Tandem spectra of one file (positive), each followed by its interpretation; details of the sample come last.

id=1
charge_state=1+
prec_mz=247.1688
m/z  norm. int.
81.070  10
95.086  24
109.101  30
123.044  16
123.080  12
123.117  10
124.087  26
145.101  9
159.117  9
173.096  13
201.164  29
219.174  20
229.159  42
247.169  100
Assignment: Ion formula C16H23O2+; adduct and structure open. Retention time: 2.8 min.
Assigned peaks: 247.169 C16H23O2+ (precursor) | 229.159 C16H21O+ (H2O lost) | 219.174 C15H23O+ (CO lost) | 201.164 C15H21+ (CH2O2 lost) | 173.096 C12H13O+ (C4H10O lost) | 159.117 C12H15+ (C4H8O2 lost) | 145.101 C11H13+ | 123.117 C9H15+ | 123.080 C8H11O+ | 123.044 C7H7O2+ | 109.101 C8H13+ | 95.086 C7H11+ | 81.070 C6H9+

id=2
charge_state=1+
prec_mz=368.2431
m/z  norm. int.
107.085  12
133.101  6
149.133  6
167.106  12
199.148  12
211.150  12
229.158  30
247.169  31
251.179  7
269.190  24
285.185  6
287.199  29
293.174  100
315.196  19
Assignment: Likely formula C20H30O5 ([M+NH4]+, ion C20H34NO5+). Retention time: 2.8 min.
Assigned peaks: 315.196 C20H27O3+ (2 H2O + NH3 lost) | 293.174 C17H25O4+ (C3H9NO lost) | 285.185 C19H25O2+ (CH9NO3 lost) | 269.190 C19H25O+ (CH9NO4 lost) | 251.179 C19H23+ | 247.169 C16H23O2+ | 199.148 C15H19+ | 167.106 C10H15O2+ | 149.133 C11H17+ | 133.101 C10H13+ | 107.085 C8H11+
Ranked candidates for C20H30O5 [M+NH4]+: 0.12 CC1C(=O)C23CC(O)C4C(C)(C(=O)O)CCCC4(C)C2(O)CCC1C3 | 0.07 CC1(C(=O)O)CCCC2(C)C1CCC13OC1C1(C(C)(C)O)OC1CC23 | 0.81 none of these

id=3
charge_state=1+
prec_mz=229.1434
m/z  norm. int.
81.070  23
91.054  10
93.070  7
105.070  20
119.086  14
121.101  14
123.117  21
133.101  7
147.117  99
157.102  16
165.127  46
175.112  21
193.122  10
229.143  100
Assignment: Level 3: C12H20O4 | [M+H]+ | FA 12:2;O2 or isomer. Retention time: 2.9 min.
Assigned peaks: 229.143 C12H21O4+ (precursor) | 193.122 C12H17O2+ (2 H2O lost) | 175.112 C12H15O+ (3 H2O lost) | 165.127 C11H17O+ (CH2O2 + H2O lost) | 157.102 C12H13+ (H8O4 lost) | 147.117 C11H15+ (CH6O4 lost) | 133.101 C10H13+ (C2H8O4 lost) | 123.117 C9H15+ | 121.101 C9H13+ | 119.086 C9H11+ | 105.070 C8H9+ | 93.070 C7H9+ | 91.054 C7H7+ | 81.070 C6H9+

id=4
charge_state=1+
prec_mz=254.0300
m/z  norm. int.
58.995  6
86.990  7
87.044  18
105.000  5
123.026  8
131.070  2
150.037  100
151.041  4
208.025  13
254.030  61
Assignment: Tentative composition C11H12NO2S2+. Retention time: 2.9 min.
Assigned peaks: 254.030 C11H12NO2S2+ (precursor) | 208.025 C10H10NS2+ (CH2O2 lost) | 150.037 C8H8NS+ | 123.026 C7H7S+ | 105.000 C3H5O2S+ | 87.044 C4H7O2+ | 86.990 C3H3OS+ | 58.995 C2H3S+

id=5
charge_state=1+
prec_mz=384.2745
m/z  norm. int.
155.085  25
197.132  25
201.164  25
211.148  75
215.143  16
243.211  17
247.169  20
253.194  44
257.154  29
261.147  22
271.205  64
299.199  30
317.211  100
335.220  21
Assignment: Likely formula C21H34O5 ([M+NH4]+, ion C21H38NO5+). Retention time: 2.9 min.
Assigned peaks: 317.211 C20H29O3+ (CH9NO2 lost) | 271.205 C19H27O+ | 253.194 C19H25+ | 243.211 C18H27+ | 211.148 C16H19+ | 201.164 C15H21+ | 197.132 C15H17+ | 155.085 C12H11+

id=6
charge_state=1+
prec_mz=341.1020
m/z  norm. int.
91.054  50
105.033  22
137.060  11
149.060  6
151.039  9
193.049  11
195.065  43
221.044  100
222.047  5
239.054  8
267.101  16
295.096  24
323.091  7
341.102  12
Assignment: Likely formula C19H16O6 ([M+H]+, ion C19H17O6+). Retention time: 2.9 min.
Assigned peaks: 341.102 C19H17O6+ (precursor) | 323.091 C19H15O5+ (H2O lost) | 295.096 C18H15O4+ (CH2O2 lost) | 267.101 C17H15O3+ (C2H2O3 lost) | 239.054 C11H11O6+ | 221.044 C11H9O5+ | 195.065 C10H11O4+ | 193.049 C10H9O4+ | 151.039 C8H7O3+ | 149.060 C9H9O2+ | 137.060 C8H9O2+ | 105.033 C7H5O+ | 91.054 C7H7+

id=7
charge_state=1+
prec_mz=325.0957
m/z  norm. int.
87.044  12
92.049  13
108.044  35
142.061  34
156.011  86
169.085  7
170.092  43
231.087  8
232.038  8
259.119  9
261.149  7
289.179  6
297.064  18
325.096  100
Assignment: Likely formula C13H16N4O4S ([M+H]+, ion C13H17N4O4S+). Class: Benzene and substituted derivatives. Retention time: 2.9 min.
Assigned peaks: 325.096 C13H17N4O4S+ (precursor) | 297.064 C11H13N4O4S+ (C2H4 lost) | 259.119 C13H15N4O2+ (H2O2S lost) | 232.038 C7H10N3O4S+ (C6H7N lost) | 231.087 C11H11N4O2+ (C2H6O2S lost) | 170.092 C7H12N3O2+ | 169.085 C9H13O3+ | 156.011 C6H6NO2S+ | 142.061 C5H8N3O2+ | 108.044 C6H6NO+ | 92.049 C6H6N+ | 87.044 C4H7O2+
Ranked candidates for C13H16N4O4S [M+H]+: 0.09 CCOc1nc(NS(=O)(=O)c2ccc(N)cc2)cc(OC)n1 (in silico) | 0.05 CCOc1cc(NS(=O)(=O)c2ccc(N)cc2)nc(OC)n1 (in silico) | 0.03 CCOc1cc(OC)nc(NS(=O)(=O)c2ccc(N)cc2)n1 (in silico) | 0.83 none of these

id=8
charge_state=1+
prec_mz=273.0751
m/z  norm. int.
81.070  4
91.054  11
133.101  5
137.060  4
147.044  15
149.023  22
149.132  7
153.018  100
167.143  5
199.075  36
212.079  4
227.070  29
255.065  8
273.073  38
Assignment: Level 3: C15H12O5 | [M+H]+ | Pinobanksin or isomer | OC1C(=O)c2c(O)cc(O)cc2OC1c1ccccc1 Ambiguous: O=C1C(O)c2c(O)cc(O)cc2OC1c1ccccc1 fits too. Retention time: 2.9 min.
Assigned peaks: 273.073 C15H13O5+ (precursor) | 255.065 C15H11O4+ (H2O lost) | 227.070 C14H11O3+ (CH2O2 lost) | 199.075 C13H11O2+ (C2H2O3 lost) | 153.018 C7H5O4+ | 149.023 C8H5O3+ | 91.054 C7H7+

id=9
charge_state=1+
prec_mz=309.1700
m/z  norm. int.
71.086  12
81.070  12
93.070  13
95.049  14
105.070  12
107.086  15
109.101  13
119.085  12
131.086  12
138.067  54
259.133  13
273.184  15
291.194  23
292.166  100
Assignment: Ion formula C17H25O5+; adduct and structure open. Retention time: 3.0 min.
Assigned peaks: 292.166 C17H24O4+• | 259.133 C16H19O3+ (CH6O2 lost) | 138.067 C8H10O2+• | 131.086 C10H11+ | 119.085 C9H11+ | 109.101 C8H13+ | 107.086 C8H11+ | 105.070 C8H9+ | 95.049 C6H7O+ | 93.070 C7H9+ | 81.070 C6H9+ | 71.086 C5H11+

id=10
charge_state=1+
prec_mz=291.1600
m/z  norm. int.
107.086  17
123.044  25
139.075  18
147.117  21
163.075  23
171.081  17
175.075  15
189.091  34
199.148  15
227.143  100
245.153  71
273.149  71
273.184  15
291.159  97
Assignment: Likely formula C17H22O4 ([M+H]+, ion C17H23O4+). Retention time: 3.0 min.
Assigned peaks: 291.159 C17H23O4+ (precursor) | 273.149 C17H21O3+ (H2O lost) | 245.153 C16H21O2+ (CH2O2 lost) | 227.143 C16H19O+ (CH2O2 + H2O lost) | 199.148 C15H19+ (C2H4O4 lost) | 189.091 C12H13O2+ | 175.075 C11H11O2+ | 171.081 C12H11O+ | 163.075 C10H11O2+ | 147.117 C11H15+ | 139.075 C8H11O2+ | 123.044 C7H7O2+ | 107.086 C8H11+
Ranked candidates for C17H22O4 [M+H]+: 0.37 CC1(C(=O)O)CCCC2(C)C3CCC(=O)C=C3C(=O)CC12 | 0.63 none of these

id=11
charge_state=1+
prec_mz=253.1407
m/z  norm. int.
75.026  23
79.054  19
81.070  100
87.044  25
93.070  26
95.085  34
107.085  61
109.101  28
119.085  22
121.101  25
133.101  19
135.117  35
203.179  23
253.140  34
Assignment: Ion formula C12H22NaO4+; adduct and structure open. This ion alone may not settle the call. Retention time: 3.0 min.
Assigned peaks: 253.140 C12H22NaO4+ (precursor) | 135.117 C10H15+ | 133.101 C10H13+ | 121.101 C9H13+ | 119.085 C9H11+ | 109.101 C8H13+ | 107.085 C8H11+ | 95.085 C7H11+ | 93.070 C7H9+ | 87.044 C4H7O2+ | 81.070 C6H9+ | 79.054 C6H7+

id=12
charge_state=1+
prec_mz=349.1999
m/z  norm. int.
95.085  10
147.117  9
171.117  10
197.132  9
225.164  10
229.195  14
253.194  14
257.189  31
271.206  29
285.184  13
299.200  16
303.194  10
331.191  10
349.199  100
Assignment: Likely formula C20H28O5 ([M+H]+, ion C20H29O5+). Retention time: 3.0 min.
Assigned peaks: 349.199 C20H29O5+ (precursor) | 331.191 C20H27O4+ (H2O lost) | 303.194 C19H27O3+ (CH2O2 lost) | 271.206 C19H27O+ (CH2O4 lost) | 257.189 C18H25O+ (C2H4O4 lost) | 253.194 C19H25+ (CH4O5 lost) | 229.195 C17H25+ | 225.164 C17H21+ | 197.132 C15H17+ | 171.117 C13H15+ | 147.117 C11H15+ | 95.085 C7H11+

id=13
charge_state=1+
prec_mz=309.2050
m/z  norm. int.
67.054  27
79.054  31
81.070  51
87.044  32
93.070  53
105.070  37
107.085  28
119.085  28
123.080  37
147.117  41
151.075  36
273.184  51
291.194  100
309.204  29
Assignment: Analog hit: FA 18:2;O3 | [M+H-2H2O]+ | delta +15.9949 | +O. (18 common, 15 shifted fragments) Ion formula C18H29O4+. The formula is firmer than the structure. Retention time: 3.0 min.
Assigned peaks: 309.204 C18H29O4+ (precursor) | 291.194 C18H27O3+ (H2O lost) | 273.184 C18H25O2+ (2 H2O lost) | 151.075 C9H11O2+ | 147.117 C11H15+ | 123.080 C8H11O+ | 119.085 C9H11+ | 107.085 C8H11+ | 105.070 C8H9+ | 93.070 C7H9+ | 81.070 C6H9+ | 79.054 C6H7+ | 67.054 C5H7+

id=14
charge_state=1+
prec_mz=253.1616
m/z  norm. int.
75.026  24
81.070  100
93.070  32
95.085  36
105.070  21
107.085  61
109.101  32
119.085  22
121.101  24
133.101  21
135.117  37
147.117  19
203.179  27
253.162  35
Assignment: Tentative composition C15H25OS+. Retention time: 3.0 min.
Assigned peaks: 253.162 C15H25OS+ (precursor) | 203.179 C15H23+ (H2OS lost) | 147.117 C11H15+ | 135.117 C10H15+ | 133.101 C10H13+ | 121.101 C9H13+ | 119.085 C9H11+ | 109.101 C8H13+ | 107.085 C8H11+ | 105.070 C8H9+ | 95.085 C7H11+ | 93.070 C7H9+ | 81.070 C6H9+ | 75.026 C3H7S+

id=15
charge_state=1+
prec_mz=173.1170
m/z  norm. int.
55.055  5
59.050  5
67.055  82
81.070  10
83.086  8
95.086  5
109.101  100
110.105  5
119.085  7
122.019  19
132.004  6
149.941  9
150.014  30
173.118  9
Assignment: Likely formula C9H16O3 ([M+H]+, ion C9H17O3+). Retention time: 3.1 min.
Assigned peaks: 173.118 C9H17O3+ (precursor) | 119.085 C9H11+ (3 H2O lost) | 109.101 C8H13+ (CH2O2 + H2O lost) | 95.086 C7H11+ (C2H6O3 lost) | 83.086 C6H11+ (C3H6O3 lost) | 81.070 C6H9+ (C3H8O3 lost) | 67.055 C5H7+ | 59.050 C3H7O+ | 55.055 C4H7+

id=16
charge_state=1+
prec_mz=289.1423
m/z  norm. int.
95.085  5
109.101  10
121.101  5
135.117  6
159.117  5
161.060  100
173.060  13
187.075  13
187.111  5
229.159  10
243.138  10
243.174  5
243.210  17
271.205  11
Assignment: Likely formula C17H20O4 ([M+H]+, ion C17H21O4+). Class: Prenol lipids. Retention time: 3.1 min.
Assigned peaks: 243.138 C16H19O2+ (CH2O2 lost) | 187.111 C13H15O+ | 187.075 C12H11O2+ | 173.060 C11H9O2+ | 161.060 C10H9O2+ | 159.117 C12H15+ | 135.117 C10H15+ | 121.101 C9H13+ | 109.101 C8H13+ | 95.085 C7H11+
Ranked candidates for C17H20O4 [M+H]+: 0.44 CC1(C(=O)O)CCCC2(C)c3ccc(O)cc3C(=O)CC12 | 0.56 none of these

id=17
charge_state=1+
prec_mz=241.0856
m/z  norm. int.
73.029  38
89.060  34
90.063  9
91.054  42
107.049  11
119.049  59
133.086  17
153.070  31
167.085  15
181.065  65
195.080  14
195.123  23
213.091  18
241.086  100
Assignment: Ion formula C15H13O3+; adduct and structure open. Retention time: 3.1 min.
Assigned peaks: 241.086 C15H13O3+ (precursor) | 213.091 C14H13O2+ (CO lost) | 195.080 C14H11O+ (CH2O2 lost) | 181.065 C13H9O+ (C2H4O2 lost) | 167.085 C13H11+ (C2H2O3 lost) | 153.070 C12H9+ (C3H4O3 lost) | 119.049 C8H7O+ | 107.049 C7H7O+ | 91.054 C7H7+ | 73.029 C3H5O2+

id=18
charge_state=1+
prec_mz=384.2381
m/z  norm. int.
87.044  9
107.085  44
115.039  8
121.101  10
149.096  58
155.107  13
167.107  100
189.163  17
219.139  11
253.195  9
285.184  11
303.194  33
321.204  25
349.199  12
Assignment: Likely formula C20H30O6 ([M+NH4]+, ion C20H34NO6+). Retention time: 3.2 min.
Assigned peaks: 253.195 C19H25+ | 219.139 C14H19O2+ | 189.163 C14H21+ | 167.107 C10H15O2+ | 155.107 C9H15O2+ | 149.096 C10H13O+ | 121.101 C9H13+ | 115.039 C5H7O3+ | 107.085 C8H11+ | 87.044 C4H7O2+

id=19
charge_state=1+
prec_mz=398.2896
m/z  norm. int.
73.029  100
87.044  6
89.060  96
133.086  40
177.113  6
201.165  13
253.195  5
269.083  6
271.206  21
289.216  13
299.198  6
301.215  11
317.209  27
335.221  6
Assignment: Likely formula C22H36O5 ([M+NH4]+, ion C22H40NO5+). Retention time: 3.2 min.
Assigned peaks: 335.221 C20H31O4+ (C2H9NO lost) | 301.215 C20H29O2+ (C2H11NO3 lost) | 289.216 C19H29O2+ | 271.206 C19H27O+ | 253.195 C19H25+ | 201.165 C15H21+ | 87.044 C4H7O2+ | 73.029 C3H5O2+

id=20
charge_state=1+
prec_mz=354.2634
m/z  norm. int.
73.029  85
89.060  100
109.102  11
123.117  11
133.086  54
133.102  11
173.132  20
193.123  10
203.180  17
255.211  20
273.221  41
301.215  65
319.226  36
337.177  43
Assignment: Likely formula C20H32O4 ([M+NH4]+, ion C20H36NO4+). Retention time: 3.2 min.
Assigned peaks: 319.226 C20H31O3+ (H2O + NH3 lost) | 301.215 C20H29O2+ (2 H2O + NH3 lost) | 273.221 C19H29O+ (CH7NO3 lost) | 255.211 C19H27+ (CH9NO4 lost) | 203.180 C15H23+ | 193.123 C12H17O2+ | 173.132 C13H17+ | 133.102 C10H13+ | 123.117 C9H15+ | 109.102 C8H13+ | 73.029 C3H5O2+
Ranked candidates for C20H32O4 [M+NH4]+: 0.07 C=C1C(O)CC2C(C)(C(=O)O)CCCC2(C)C1CCC(C)=CCO | 0.04 CC1(C(=O)O)CCCC2(C)C3CCC4CC3(CCC12)CC4(O)CO | 0.89 none of these

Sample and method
Source given for the study: environmental samples
MS platform: Q Exactive
Preparation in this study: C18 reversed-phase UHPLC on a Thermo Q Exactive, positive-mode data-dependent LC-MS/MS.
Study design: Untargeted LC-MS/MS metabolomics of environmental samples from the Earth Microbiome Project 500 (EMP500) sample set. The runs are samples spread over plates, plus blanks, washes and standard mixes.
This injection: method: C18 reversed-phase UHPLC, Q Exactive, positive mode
Title: EMP 500 Metabolomics
Accession: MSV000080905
